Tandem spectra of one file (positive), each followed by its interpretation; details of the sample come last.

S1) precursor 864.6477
{"msms": [[184.0707, 100], [603.5311, 41, "C39H71O4+"], [605.5379, 25], [185.0809, 20], [604.5234, 16, "C38H70NO4+"], [186.0776, 12], [341.3001, 12, "C21H41O3+"], [745.6028, 10, "C43H86O7P+"], [602.5375, 10], [601.4728, 7]]}
Call: PC 42:5, C50H90NO8P, [M+H]+; phosphatidylcholine by its class-specific fragments. Observed at 8.7 min.

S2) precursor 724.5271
{"msms": [[184.0718, 100], [361.2730, 65], [364.2602, 17], [185.0757, 14], [337.2720, 12, "C21H37O3+"], [362.2762, 11], [279.2681, 10], [339.2880, 9, "C21H39O3+"], [583.5095, 8], [266.2844, 8]]}
Call: Composition C41H75NO7P+; not identified further. Class: Glycerophospholipids. Observed at 8.9 min.

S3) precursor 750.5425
{"msms": [[184.0721, 100], [361.2737, 37, "C26H35N+•"], [185.0747, 15], [363.2874, 8, "C23H39O3+"], [362.2778, 8], [606.5490, 7], [605.5482, 5], [390.2763, 5, "C27H36NO+"], [385.2754, 5], [186.0769, 4]]}
Call: Composition C43H77NO7P+; not identified further. Observed at 8.9 min.

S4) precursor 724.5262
{"msms": [[184.0722, 100], [361.2734, 55], [185.0752, 22], [362.2765, 20], [364.2589, 19], [279.2677, 15, "C19H35O+"], [337.2741, 13, "C24H35N+•"], [339.2861, 8, "C21H39O3+"], [583.5074, 7, "C39H67O3+"], [269.2239, 6, "C20H29+"]]}
Call: Composition C41H75NO7P+; not identified further. Observed at 8.9 min.

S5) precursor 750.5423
{"msms": [[184.0721, 100], [361.2713, 46, "C23H37O3+"], [362.2749, 11], [185.0750, 10], [390.2777, 8, "C27H36NO+"], [606.5475, 7], [363.2851, 7, "C23H39O3+"], [605.5473, 6], [387.2892, 4], [609.5231, 4, "C41H69O3+"]]}
Call: Composition C43H77NO7P+; not identified further. Observed at 8.9 min.

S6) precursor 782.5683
{"msms": [[184.0722, 100], [782.5667, 25, "precursor"], [146.9805, 17, "C2H5NaO4P+"], [723.4910, 17, "C39H73NaO8P+ loss of C3H9N"], [599.5021, 14, "C39H67O4+"], [724.4954, 8], [577.5181, 7], [600.5047, 6], [578.5201, 3], [389.3043, 3]]}
Call: Composition C42H82NNaO8P+; not identified further. Class: Glycerophospholipids. Observed at 9.1 min.

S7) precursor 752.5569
{"msms": [[361.2735, 100], [184.0720, 85], [363.2870, 31, "C23H39O3+"], [362.2766, 25], [392.2926, 16, "C27H38NO+"], [146.9822, 12, "C4H4O4P+"], [390.2748, 12], [573.4873, 12], [697.4808, 10], [203.1785, 10, "C15H23+"]]}
Call: Composition C43H79NO7P+; not identified further. Observed at 9.1 min.

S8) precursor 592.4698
{"msms": [[104.1052, 100, "C5H14NO+"], [184.0706, 97], [592.4678, 38, "precursor"], [124.9993, 19, "C2H6O4P+"], [86.0916, 12], [185.0794, 10], [184.0988, 10], [266.2775, 7], [590.4536, 6], [183.0661, 6]]}
Call: [M+H]+ of LPC O-24:1, C32H66NO6P. Observed at 9.4 min.

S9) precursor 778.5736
{"msms": [[184.0730, 100], [361.2726, 26], [387.2868, 19, "C25H39O3+"], [185.0759, 18], [723.4913, 15], [146.9806, 14], [599.5009, 13], [389.3043, 13], [577.5197, 10, "C40H67NO+•"], [385.2745, 8]]}
Call: Ion C45H81NO7P+, likely [M+H]+ of C45H80NO7P; structure open. Class: Glycerophospholipids. Observed at 9.5 min.

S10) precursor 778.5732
{"msms": [[184.0724, 100], [361.2712, 18, "C23H37O3+"], [387.2896, 18, "C28H37N+•"], [599.4985, 15, "C39H67O4+"], [723.4951, 13], [185.0759, 12], [389.3027, 10, "C25H41O3+"], [146.9805, 9], [577.5156, 8, "C37H69O4+"], [362.2766, 8]]}
Call: Composition C45H81NO7P+; not identified further. Class: Glycerophospholipids. Observed at 9.5 min.

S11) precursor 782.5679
{"msms": [[184.0721, 100], [782.5671, 11, "precursor"], [723.4915, 9, "C39H73NaO8P+ loss of C3H9N"], [599.4989, 7], [146.9803, 7, "C2H5NaO4P+"], [577.5208, 3], [724.4969, 3], [600.5048, 2], [389.3028, 2], [185.0762, 2]]}
Call: Composition C42H82NNaO8P+; not identified further. Observed at 9.6 min.

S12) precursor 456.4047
{"msms": [[456.4040, 100, "precursor"], [85.0271, 68, "C4H5O2+"], [298.2524, 25], [397.3261, 20, "C24H45O4+ loss of C3H9N"], [144.0984, 20], [354.3351, 19, "C22H44NO2+"], [240.2689, 9], [86.0305, 9], [116.0168, 9], [309.1321, 8]]}
Call: Composition C27H54NO4+; not identified further. Observed at 9.6 min.

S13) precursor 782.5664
{"msms": [[184.0723, 100], [782.5689, 13, "precursor"], [146.9796, 9, "C2H5NaO4P+"], [723.4902, 8, "C39H73NaO8P+ loss of C3H9N"], [599.4998, 7], [577.5168, 3], [724.4974, 3], [185.0756, 2], [600.5059, 2]]}
Call: Composition C42H82NNaO8P+; not identified further. Observed at 9.6 min.

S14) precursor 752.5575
{"msms": [[361.2729, 100], [184.0720, 100], [362.2765, 31], [392.2920, 26, "C27H38NO+"], [185.0762, 23], [363.2896, 15, "C26H37N+•"], [611.5364, 15, "C41H71O3+"], [186.0774, 15], [203.1788, 11, "C15H23+"], [307.2995, 10]]}
Call: Composition C43H79NO7P+; not identified further. Observed at 9.7 min.

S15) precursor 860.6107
{"msms": [[518.4936, 100], [262.2529, 78], [184.0731, 56], [519.4947, 34], [842.6056, 20], [500.4884, 15], [263.2550, 15], [280.2622, 13, "C18H34NO+"], [185.0770, 8], [501.4821, 7, "C31H65O4+"]]}
Call: Level 3: PC 42:7 | C50H86NO8P | [M+H]+. Observed at 9.9 min.

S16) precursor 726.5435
{"msms": [[184.0729, 100], [585.5225, 70, "C39H69O3+"], [339.2894, 69, "C24H37N+•"], [337.2734, 68], [361.2750, 46, "C26H35N+•"], [586.5259, 33], [185.0730, 27], [390.2798, 18], [589.5540, 17, "C39H73O3+"], [186.0751, 16]]}
Call: Composition C41H77NO7P+; not identified further. Class: Glycerophospholipids. Observed at 10.0 min.

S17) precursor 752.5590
{"msms": [[361.2733, 100], [184.0733, 62], [611.5405, 26], [362.2762, 24], [392.2917, 23], [185.0760, 18], [307.2991, 15], [363.2893, 12, "C26H37N+•"], [389.3038, 12], [203.1784, 12, "C15H23+"]]}
Call: Composition C43H79NO7P+; not identified further. Observed at 10.2 min.

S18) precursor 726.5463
{"msms": [[337.2740, 100, "C24H35N+•"], [184.0733, 83], [585.5259, 73], [339.2893, 56, "C24H37N+•"], [586.5274, 41, "C35H73NO3P+"], [185.0771, 39], [338.2780, 27], [361.2691, 22, "C23H37O3+"], [186.0802, 15], [307.2998, 15]]}
Call: Composition C41H77NO7P+; not identified further. Class: Glycerophospholipids. Observed at 10.4 min.

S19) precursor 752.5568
{"msms": [[361.2719, 100, "C23H37O3+"], [184.0719, 74], [392.2911, 31], [362.2750, 31], [611.5367, 25, "C41H71O3+"], [307.2985, 20, "C21H39O+"], [185.0755, 16], [613.5505, 13, "C41H73O3+"], [203.1798, 13], [363.2843, 12, "C23H39O3+"]]}
Call: Composition C43H79NO7P+; not identified further. Class: Glycerophospholipids. Observed at 10.7 min.

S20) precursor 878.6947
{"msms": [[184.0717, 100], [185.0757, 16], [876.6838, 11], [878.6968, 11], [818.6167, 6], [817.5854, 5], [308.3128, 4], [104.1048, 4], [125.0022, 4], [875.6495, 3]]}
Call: ether phosphatidylcholine; PC O-44:5; C52H96NO7P; [M+H]+. Sum composition; the individual chains are not resolved. Observed at 10.7 min.

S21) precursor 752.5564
{"msms": [[361.2717, 100, "C23H37O3+"], [184.0722, 62], [611.5395, 27], [362.2771, 23], [392.2908, 22], [185.0744, 17], [186.0764, 15], [363.2866, 12, "C23H39O3+"], [389.3010, 12, "C25H41O3+"], [613.5561, 12]]}
Call: Composition C43H79NO7P+; not identified further. Class: Glycerophospholipids. Observed at 10.7 min.

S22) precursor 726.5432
{"msms": [[337.2715, 100, "C21H37O3+"], [184.0708, 81], [585.5243, 60], [339.2892, 44, "C24H37N+•"], [185.0745, 25], [186.0771, 20], [338.2785, 17], [586.5242, 17, "C35H73NO3P+"], [390.2800, 16], [149.1301, 13, "C11H17+"]]}
Call: Composition C41H77NO7P+; not identified further. Class: Glycerophospholipids. Observed at 11.0 min.

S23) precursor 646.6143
{"msms": [[262.2538, 100], [264.2664, 60, "C18H34N+"], [265.2675, 23], [250.2507, 18, "C17H32N+"], [263.2538, 16], [283.2818, 15], [629.6089, 12, "C42H79NO2+•"], [252.2698, 11], [282.2777, 10, "C18H36NO+"], [610.5862, 9, "C42H76NO+ loss of 2 H2O"]]}
Call: [M+H]+ of Cer 42:3;O2, C42H79NO3 (rule-based lipid annotation). Observed at 11.0 min.

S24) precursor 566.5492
{"msms": [[264.2681, 100, "C18H34N+"], [282.2752, 16, "C18H36NO+"], [265.2722, 16], [252.2642, 10, "C17H34N+"], [310.3144, 8], [236.2300, 6], [406.3426, 5], [564.6287, 4], [282.3169, 4], [338.2661, 4]]}
Call: Level 3: Cer 18:1;O2/18:0 | C36H71NO3 | [M+H]+. Double-bond positions are not determined. Observed at 11.0 min.

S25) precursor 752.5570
{"msms": [[361.2723, 100, "C23H37O3+"], [184.0727, 55], [307.3000, 24], [392.2933, 22, "C27H38NO+"], [362.2752, 22], [611.5377, 21, "C41H71O3+"], [709.3784, 20], [387.2855, 12, "C25H39O3+"], [389.3082, 12], [203.1810, 12]]}
Call: Composition C43H79NO7P+; not identified further. Observed at 11.3 min.

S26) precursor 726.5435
{"msms": [[337.2728, 100], [585.5202, 42, "C39H69O3+"], [184.0717, 38], [339.2907, 32, "C24H37N+•"], [361.2721, 20, "C23H37O3+"], [390.2774, 18, "C27H36NO+"], [338.2726, 17], [185.0750, 14], [279.2653, 11, "C19H35O+"], [586.5223, 10]]}
Call: Composition C41H77NO7P+; not identified further. Observed at 11.5 min.

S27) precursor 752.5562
{"msms": [[361.2726, 100], [362.2758, 28], [392.2900, 24], [611.5400, 17], [184.0708, 13], [389.3002, 10, "C25H41O3+"], [612.5390, 10, "C37H75NO3P+"], [307.3010, 9], [133.0999, 9, "C10H13+"], [312.3261, 8]]}
Call: Composition C43H79NO7P+; not identified further. Observed at 11.8 min.

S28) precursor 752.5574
{"msms": [[361.2729, 100], [392.2901, 33], [362.2755, 28], [611.5389, 22], [184.0722, 22], [203.1781, 16, "C15H23+"], [387.2924, 13], [121.0995, 12, "C9H13+"], [307.3008, 12], [612.5416, 11]]}
Call: Composition C43H79NO7P+; not identified further. Observed at 11.8 min.

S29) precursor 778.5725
{"msms": [[184.0716, 100], [389.3082, 22], [387.2862, 22, "C25H39O3+"], [361.2726, 22], [185.0759, 13], [390.3077, 9, "C21H45NO3P+"], [723.5052, 9], [388.2946, 7], [392.2928, 7, "C27H38NO+"], [362.2731, 7]]}
Call: Composition C45H81NO7P+; not identified further. Observed at 11.8 min.

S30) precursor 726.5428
{"msms": [[337.2742, 100, "C24H35N+•"], [361.2734, 56], [184.0722, 33], [338.2755, 31], [339.2897, 28, "C24H37N+•"], [585.5293, 25, "C36H74O3P+"], [186.0784, 20], [185.0768, 15], [680.4750, 13, "C39H69O7P+•"], [586.5311, 13]]}
Call: Composition C41H77NO7P+; not identified further. Observed at 12.0 min.

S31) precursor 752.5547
{"msms": [[361.2697, 100, "C23H37O3+"], [184.0731, 48], [392.2896, 36], [362.2735, 25], [611.5346, 18, "C41H71O3+"], [307.2933, 16], [389.3013, 16, "C25H41O3+"], [337.2719, 15, "C21H37O3+"], [387.2907, 15, "C28H37N+•"], [203.1756, 14]]}
Call: Composition C43H79NO7P+; not identified further. Class: Glycerophospholipids. Observed at 12.3 min.

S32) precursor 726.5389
{"msms": [[337.2703, 100, "C21H37O3+"], [361.2718, 45, "C23H37O3+"], [585.5209, 27, "C39H69O3+"], [184.0710, 24], [681.4753, 22, "C39H70O7P+ loss of C2H7N"], [339.2861, 21, "C21H39O3+"], [390.2744, 19], [203.1800, 14], [121.0975, 12], [266.2761, 11]]}
Call: Composition C41H77NO7P+; not identified further. Class: Glycerophospholipids. Observed at 12.3 min.

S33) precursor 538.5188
{"msms": [[264.2666, 100, "C18H34N+"], [265.2725, 18], [282.2788, 16], [252.2682, 10, "C17H34N+"], [283.2809, 5], [253.2684, 3], [254.2457, 2]]}
Call: Head-group and chain ions give ceramide: Cer 18:1;O2/16:0, C34H67NO3, [M+H]+. Observed at 12.5 min.

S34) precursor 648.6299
{"msms": [[264.2680, 100, "C18H34N+"], [282.2769, 27, "C18H36NO+"], [265.2676, 25], [252.2687, 17], [266.2858, 13], [283.2985, 8, "C19H39O+"], [128.1121, 7], [149.0917, 6], [645.5436, 6], [291.2910, 6]]}
Call: Cer 18:1;O2/24:1, C42H81NO3, [M+H]+; ceramide by its class-specific fragments. Observed at 12.5 min.

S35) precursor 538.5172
{"msms": [[264.2677, 100, "C18H34N+"], [265.2701, 17], [282.2780, 16, "C18H36NO+"], [252.2675, 9, "C17H34N+"], [283.2798, 4], [256.2628, 2], [253.2722, 2]]}
Call: Lipid: Cer 18:1;O2/16:0 (C34H67NO3, [M+H]+). Observed at 12.5 min.

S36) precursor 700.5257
{"msms": [[337.2747, 100, "C24H35N+•"], [184.0725, 81], [339.2849, 26, "C21H39O3+"], [338.2791, 24], [279.2653, 18, "C19H35O+"], [364.2523, 18], [365.2580, 12], [109.0993, 12, "C8H13+"], [559.5110, 10], [438.3110, 9, "C25H45NO3P+"]]}
Call: Composition C39H75NO7P+; not identified further. Observed at 12.6 min.

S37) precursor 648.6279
{"msms": [[264.2677, 100, "C18H34N+"], [265.2721, 25], [282.2771, 19, "C18H36NO+"], [252.2657, 17, "C17H34N+"], [283.2776, 6], [631.6280, 4], [253.2717, 4], [630.6140, 3], [266.2738, 3], [282.3149, 3]]}
Call: Fragments are those of a ceramide. Mass fits Cer 18:1;O2/24:1, C42H81NO3, as [M+H]+. Observed at 12.6 min.

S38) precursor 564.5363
{"msms": [[262.2523, 100, "C18H32N+"], [264.2674, 52, "C18H34N+"], [280.2599, 31, "C18H34NO+"], [282.2784, 28, "C18H36NO+"], [263.2595, 13], [121.0979, 8], [264.3327, 8], [175.1429, 7], [323.1530, 7], [415.2303, 7]]}
Call: Fragments are those of a ceramide. Mass fits Cer 36:2;O2, C36H69NO3, as [M+H]+. Observed at 12.7 min.

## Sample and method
Source: Homo sapiens
Instrument: maXis
This injection: method: Bruker maXis Impact II, C18 reversed-phase LC-MS/MS; extract: ethyl acetate and methanol; clinical group: cystic fibrosis; material: sputum
Project: Longitudinal CF Sputum Samples
MassIVE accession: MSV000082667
